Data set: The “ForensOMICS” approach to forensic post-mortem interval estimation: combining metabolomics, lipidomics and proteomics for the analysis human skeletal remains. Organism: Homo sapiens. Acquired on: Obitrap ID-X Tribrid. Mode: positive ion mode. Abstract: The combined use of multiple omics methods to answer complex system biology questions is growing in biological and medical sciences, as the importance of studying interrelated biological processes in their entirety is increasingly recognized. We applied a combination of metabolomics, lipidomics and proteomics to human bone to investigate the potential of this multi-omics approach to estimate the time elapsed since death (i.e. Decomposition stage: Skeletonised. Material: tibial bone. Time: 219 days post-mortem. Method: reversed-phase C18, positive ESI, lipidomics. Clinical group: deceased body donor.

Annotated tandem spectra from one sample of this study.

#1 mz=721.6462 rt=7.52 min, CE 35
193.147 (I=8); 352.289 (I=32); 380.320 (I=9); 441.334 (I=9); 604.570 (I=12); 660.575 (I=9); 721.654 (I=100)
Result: Unknown.

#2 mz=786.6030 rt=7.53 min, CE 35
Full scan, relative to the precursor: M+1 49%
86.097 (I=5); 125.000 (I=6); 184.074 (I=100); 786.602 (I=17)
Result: Composition C44H85NO8P+; not identified further. Class: Glycerophospholipids. Confidence 1.00.
Fragment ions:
  86.097 C5H12N+
  125.000 C2H6O4P+
  184.074 C5H15NO4P+
  786.602 precursor

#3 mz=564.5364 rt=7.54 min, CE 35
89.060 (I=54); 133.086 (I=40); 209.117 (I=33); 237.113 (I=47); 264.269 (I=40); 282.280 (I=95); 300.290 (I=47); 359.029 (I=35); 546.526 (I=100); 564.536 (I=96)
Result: Level 3: Cer 18:1;O2/18:1 | C36H69NO3 | [M+H]+.
Fragment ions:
  209.117 C12H17O3+
  264.269 C18H34N+
  282.280 C18H36NO+
  300.290 C18H38NO2+
  546.526 C36H68NO2+
  564.536 precursor

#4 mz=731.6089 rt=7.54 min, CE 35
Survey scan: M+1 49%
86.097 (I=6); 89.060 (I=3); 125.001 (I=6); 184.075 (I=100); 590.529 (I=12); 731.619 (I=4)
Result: Composition C41H84N2O6P+; not identified further. Confidence 1.00.
Fragment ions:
  86.097 C5H12N+
  125.001 C2H6O4P+
  184.075 C12H10NO+
  590.529 C34H73NO4P+

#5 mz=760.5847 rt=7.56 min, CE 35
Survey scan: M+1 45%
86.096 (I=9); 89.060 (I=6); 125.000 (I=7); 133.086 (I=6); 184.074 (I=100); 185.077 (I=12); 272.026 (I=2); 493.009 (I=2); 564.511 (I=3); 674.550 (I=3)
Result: phosphatidylcholine; PC 34:1; C42H82NO8P; [M+H]+.
Fragment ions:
  86.096 C5H12N+
  125.000 C2H6O4P+
  184.074 C5H15NO4P+

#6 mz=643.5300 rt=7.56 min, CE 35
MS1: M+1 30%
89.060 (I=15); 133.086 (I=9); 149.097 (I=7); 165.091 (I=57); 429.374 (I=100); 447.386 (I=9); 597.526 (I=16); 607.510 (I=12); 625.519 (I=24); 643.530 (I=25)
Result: Composition C41H71O5+; not identified further. Confidence 0.97.
Fragment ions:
  149.097 C10H13O+
  165.091 C10H13O2+
  429.374 C29H49O2+
  597.526 C40H69O3+
  607.510 C41H67O3+
  625.519 C41H69O4+
  643.530 precursor

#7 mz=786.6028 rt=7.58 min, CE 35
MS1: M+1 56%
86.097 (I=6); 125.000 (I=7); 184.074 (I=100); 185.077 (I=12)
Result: Lipid: PC 36:2 (C44H84NO8P, [M+H]+). Only the total of carbons and double bonds is known.
Fragment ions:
  86.097 C5H12N+
  125.000 C2H6O4P+
  184.074 C5H15NO4P+

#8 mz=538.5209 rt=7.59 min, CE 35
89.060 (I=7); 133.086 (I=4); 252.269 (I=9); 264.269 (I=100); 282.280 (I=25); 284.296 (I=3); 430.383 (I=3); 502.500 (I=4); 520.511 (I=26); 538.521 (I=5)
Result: Lipid Cer 18:1;O2/16:0 (C34H67NO3, [M+H]+), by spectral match.
Fragment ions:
  252.269 C17H34N+
  264.269 C18H34N+
  282.280 C18H36NO+
  502.500 C34H64NO+
  520.511 C34H66NO2+
  538.521 precursor

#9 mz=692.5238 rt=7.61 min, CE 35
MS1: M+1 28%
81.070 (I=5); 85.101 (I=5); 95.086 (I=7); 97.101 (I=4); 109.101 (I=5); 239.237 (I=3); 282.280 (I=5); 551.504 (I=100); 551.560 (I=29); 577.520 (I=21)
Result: [M+H]+ of PE 32:0, C37H74NO8P (rule-based lipid annotation). Only the total of carbons and double bonds is known.
Fragment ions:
  81.070 C6H9+
  85.101 C6H13+
  95.086 C7H11+
  97.101 C7H13+
  109.101 C8H13+
  282.280 C18H36NO+
  551.504 C35H67O4+

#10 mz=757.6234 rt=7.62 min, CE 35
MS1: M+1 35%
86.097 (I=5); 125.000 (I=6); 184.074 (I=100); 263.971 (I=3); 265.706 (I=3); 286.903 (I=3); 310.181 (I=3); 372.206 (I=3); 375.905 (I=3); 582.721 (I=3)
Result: sphingomyelin; SM 38:2;O2; C43H85N2O6P; [M+H]+.
Fragment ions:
  86.097 C5H12N+
  125.000 C2H6O4P+
  184.074 C5H15NO4P+

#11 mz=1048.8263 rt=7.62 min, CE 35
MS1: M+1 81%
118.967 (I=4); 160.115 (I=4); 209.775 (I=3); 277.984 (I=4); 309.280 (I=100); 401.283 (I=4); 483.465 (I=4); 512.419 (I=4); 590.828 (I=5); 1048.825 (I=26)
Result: Not annotated.

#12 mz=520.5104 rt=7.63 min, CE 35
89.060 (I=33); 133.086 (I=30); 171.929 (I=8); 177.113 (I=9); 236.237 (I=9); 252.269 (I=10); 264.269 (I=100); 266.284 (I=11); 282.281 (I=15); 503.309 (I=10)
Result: Composition C34H66NO2+; not identified further. Confidence 0.97.
Fragment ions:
  236.237 C16H30N+
  252.269 C17H34N+
  264.269 C18H34N+
  266.284 C18H36N+

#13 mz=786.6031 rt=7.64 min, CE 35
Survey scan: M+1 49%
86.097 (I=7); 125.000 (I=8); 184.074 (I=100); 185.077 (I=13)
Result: Fragments are those of a phosphatidylcholine. Mass fits PC 36:2, C44H84NO8P, as [M+H]+.
Fragment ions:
  86.097 C5H12N+
  125.000 C2H6O4P+
  184.074 C5H15NO4P+

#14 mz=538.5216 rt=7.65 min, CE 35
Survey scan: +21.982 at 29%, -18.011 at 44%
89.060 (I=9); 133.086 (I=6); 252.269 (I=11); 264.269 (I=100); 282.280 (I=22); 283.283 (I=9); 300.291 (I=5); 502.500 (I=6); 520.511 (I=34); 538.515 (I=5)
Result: ceramide; Cer 18:1;O2/16:0; C34H67NO3; [M+H]+.
Fragment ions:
  252.269 C17H34N+
  264.269 C18H34N+
  282.280 C18H36NO+
  300.291 C18H38NO2+
  502.500 C34H64NO+
  520.511 C34H66NO2+
  538.515 precursor

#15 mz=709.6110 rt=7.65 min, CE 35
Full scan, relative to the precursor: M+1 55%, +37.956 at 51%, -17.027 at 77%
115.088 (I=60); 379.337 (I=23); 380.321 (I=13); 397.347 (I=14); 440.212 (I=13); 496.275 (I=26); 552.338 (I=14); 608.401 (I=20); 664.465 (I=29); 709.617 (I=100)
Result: Unknown.

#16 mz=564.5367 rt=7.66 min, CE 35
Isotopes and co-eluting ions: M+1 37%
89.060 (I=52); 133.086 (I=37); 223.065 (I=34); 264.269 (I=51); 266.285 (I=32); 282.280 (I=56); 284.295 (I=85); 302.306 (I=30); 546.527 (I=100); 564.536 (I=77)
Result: Fragments are those of a ceramide. Mass fits Cer 18:1;O2/18:1, C36H69NO3, as [M+H]+.
Fragment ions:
  264.269 C18H34N+
  266.285 C18H36N+
  282.280 C18H36NO+
  284.295 C18H38NO+
  302.306 C18H40NO2+
  546.527 C36H68NO2+
  564.536 precursor

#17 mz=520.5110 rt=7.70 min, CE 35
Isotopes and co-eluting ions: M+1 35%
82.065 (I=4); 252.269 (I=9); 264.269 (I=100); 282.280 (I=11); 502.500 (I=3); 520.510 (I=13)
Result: Composition C34H66NO2+; not identified further. Confidence 1.00.
Fragment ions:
  252.269 C17H34N+
  264.269 C18H34N+
  282.280 C18H36NO+
  520.510 precursor

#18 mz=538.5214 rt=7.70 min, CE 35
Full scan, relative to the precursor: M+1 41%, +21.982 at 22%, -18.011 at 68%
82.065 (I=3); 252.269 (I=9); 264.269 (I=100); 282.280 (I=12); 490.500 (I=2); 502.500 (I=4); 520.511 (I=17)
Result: Lipid: Cer 18:1;O2/16:0 (C34H67NO3, [M+H]+).
Fragment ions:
  252.269 C17H34N+
  264.269 C18H34N+
  282.280 C18H36NO+
  502.500 C34H64NO+
  520.511 C34H66NO2+

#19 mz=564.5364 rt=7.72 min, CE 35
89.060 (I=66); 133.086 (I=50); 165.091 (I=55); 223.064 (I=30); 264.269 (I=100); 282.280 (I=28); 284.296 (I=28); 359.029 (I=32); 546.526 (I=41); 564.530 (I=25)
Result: Cer 18:1;O2/18:1, C36H69NO3, [M+H]+; ceramide by its class-specific fragments. Double-bond positions are not determined.
Fragment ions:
  165.091 C10H13O2+
  264.269 C18H34N+
  282.280 C18H36NO+
  284.296 C18H38NO+
  546.526 C36H68NO2+
  564.530 precursor

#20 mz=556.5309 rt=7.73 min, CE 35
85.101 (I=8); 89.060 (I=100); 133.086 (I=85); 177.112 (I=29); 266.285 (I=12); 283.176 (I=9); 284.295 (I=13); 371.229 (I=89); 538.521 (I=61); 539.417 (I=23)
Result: C34H70NO4+; most likely C34H69NO4 as [M+H]+. No structure assigned. Confidence 0.93.
Fragment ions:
  85.101 C6H13+
  266.285 C18H36N+
  284.295 C18H38NO+
  538.521 C34H68NO3+

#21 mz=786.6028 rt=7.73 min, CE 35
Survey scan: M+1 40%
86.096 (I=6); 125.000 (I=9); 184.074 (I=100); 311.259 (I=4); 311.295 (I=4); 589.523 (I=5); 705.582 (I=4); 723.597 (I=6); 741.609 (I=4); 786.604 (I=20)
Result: [M+H]+ of PC 36:2, C44H84NO8P (rule-based lipid annotation). Only the total of carbons and double bonds is known.
Fragment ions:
  86.096 C5H12N+
  125.000 C2H6O4P+
  184.074 C5H15NO4P+
  311.295 C20H39O2+
  786.604 precursor

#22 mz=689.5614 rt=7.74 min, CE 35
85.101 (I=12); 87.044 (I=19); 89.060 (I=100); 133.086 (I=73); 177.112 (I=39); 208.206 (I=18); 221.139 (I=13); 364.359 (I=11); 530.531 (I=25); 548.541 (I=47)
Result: C38H78N2O6P+; most likely C38H77N2O6P as [M+H]+. No structure assigned. Class: Organic phosphoric acids and derivatives. Confidence 0.95.
Fragment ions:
  85.101 C6H13+
  87.044 C4H7O2+
  208.206 C14H26N+
  530.531 C36H68NO+
  548.541 C36H70NO2+

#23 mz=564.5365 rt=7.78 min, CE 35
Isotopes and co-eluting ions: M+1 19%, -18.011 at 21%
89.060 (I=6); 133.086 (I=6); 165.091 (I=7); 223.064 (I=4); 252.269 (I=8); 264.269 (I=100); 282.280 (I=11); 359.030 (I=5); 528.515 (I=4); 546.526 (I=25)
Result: ceramide; Cer 18:1;O2/18:1; C36H69NO3; [M+H]+. Double-bond positions are not determined.
Fragment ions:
  165.091 C10H13O2+
  252.269 C17H34N+
  264.269 C18H34N+
  282.280 C18H36NO+
  528.515 C36H66NO+
  546.526 C36H68NO2+

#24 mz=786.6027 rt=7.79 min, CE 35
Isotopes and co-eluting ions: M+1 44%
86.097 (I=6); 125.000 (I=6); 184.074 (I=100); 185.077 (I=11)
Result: Composition C44H85NO8P+; not identified further. Confidence 1.00.
Fragment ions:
  86.097 C5H12N+
  125.000 C2H6O4P+
  184.074 C5H15NO4P+

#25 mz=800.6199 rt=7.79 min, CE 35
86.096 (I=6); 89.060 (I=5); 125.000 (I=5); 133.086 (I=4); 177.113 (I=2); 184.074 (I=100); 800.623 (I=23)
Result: C45H87NO8P+; most likely C45H86NO8P as [M+H]+. No structure assigned. Class: Glycerophospholipids. Confidence 0.96.
Fragment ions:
  86.096 C5H12N+
  125.000 C2H6O4P+
  184.074 C5H15NO4P+
  800.623 precursor

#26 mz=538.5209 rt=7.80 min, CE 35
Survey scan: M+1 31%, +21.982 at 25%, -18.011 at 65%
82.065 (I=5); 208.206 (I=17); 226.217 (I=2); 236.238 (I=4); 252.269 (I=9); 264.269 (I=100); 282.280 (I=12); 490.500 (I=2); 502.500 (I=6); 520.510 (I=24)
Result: Fragments are those of a ceramide. Mass fits Cer 18:1;O2/16:0, C34H67NO3, as [M+H]+.
Fragment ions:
  82.065 C5H8N+
  208.206 C14H26N+
  236.238 C16H30N+
  252.269 C17H34N+
  264.269 C18H34N+
  282.280 C18H36NO+
  502.500 C34H64NO+
  520.510 C34H66NO2+

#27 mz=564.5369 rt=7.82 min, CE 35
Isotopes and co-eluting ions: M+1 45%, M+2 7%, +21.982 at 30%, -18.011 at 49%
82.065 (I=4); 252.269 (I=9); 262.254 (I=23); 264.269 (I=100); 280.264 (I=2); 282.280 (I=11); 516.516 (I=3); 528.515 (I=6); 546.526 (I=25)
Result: Cer 18:1;O2/18:1, C36H69NO3, [M+H]+; ceramide by its class-specific fragments.
Fragment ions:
  82.065 C5H8N+
  252.269 C17H34N+
  262.254 C18H32N+
  264.269 C18H34N+
  282.280 C18H36NO+
  528.515 C36H66NO+
  546.526 C36H68NO2+

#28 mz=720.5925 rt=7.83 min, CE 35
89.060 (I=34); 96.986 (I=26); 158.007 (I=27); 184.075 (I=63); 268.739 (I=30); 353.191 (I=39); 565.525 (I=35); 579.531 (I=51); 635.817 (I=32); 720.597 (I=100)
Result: ether phosphatidylcholine; PC O-32:0; C40H82NO7P; [M+H]+.

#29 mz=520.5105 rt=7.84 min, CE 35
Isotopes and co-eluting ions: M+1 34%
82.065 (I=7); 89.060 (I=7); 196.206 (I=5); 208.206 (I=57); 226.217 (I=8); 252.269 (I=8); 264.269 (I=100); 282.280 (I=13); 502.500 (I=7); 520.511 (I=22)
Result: Composition C34H66NO2+; not identified further. Class: Sphingolipids. Confidence 1.00.
Fragment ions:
  82.065 C5H8N+
  196.206 C13H26N+
  208.206 C14H26N+
  226.217 C14H28NO+
  252.269 C17H34N+
  264.269 C18H34N+
  282.280 C18H36NO+
  502.500 C34H64NO+
  520.511 precursor

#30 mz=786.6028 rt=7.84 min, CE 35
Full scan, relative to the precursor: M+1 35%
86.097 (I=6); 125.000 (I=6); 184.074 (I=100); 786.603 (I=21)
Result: Composition C44H85NO8P+; not identified further. Class: Glycerophospholipids. Confidence 1.00.
Fragment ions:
  86.097 C5H12N+
  125.000 C2H6O4P+
  184.074 C5H15NO4P+
  786.603 precursor
